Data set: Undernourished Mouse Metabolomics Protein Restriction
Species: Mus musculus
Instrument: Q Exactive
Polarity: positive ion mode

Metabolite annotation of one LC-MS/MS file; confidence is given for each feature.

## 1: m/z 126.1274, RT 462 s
strong (>30%): 126.1273 [C8H16N+ (precursor)] 83.0852 [C6H11+]
medium (5-30%): 55.0543 [C4H7+]
weak (<5%): 85.0758 73.8797
Annotation?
The ion is C8H16N+.

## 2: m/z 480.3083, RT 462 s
strong (>30%): 480.3071 [C23H47NO7P+ (precursor)] 339.2881 [C21H39O3+]
medium (5-30%): 462.2966 [C23H45NO6P+] 308.2942 [C20H38NO+] 95.0851 [C7H11+] 83.0852 [C6H11+] 81.0696 [C6H9+] 69.0697 [C5H9+] 62.0600 [C2H8NO+] 55.0544 [C4H7+]
Annotation?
Lipid: LPE 18:1 (C23H46NO7P, [M+H]+).

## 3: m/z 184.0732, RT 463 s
strong (>30%): 184.0728 [C5H15NO4P+ (precursor)] 124.9995 [C2H6O4P+] 86.0962 [C5H12N+]
medium (5-30%): 150.1983 141.9825 60.0810 [C3H10N+]
Annotation?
The ion is C5H15NO4P+. Possibly formed in the source.
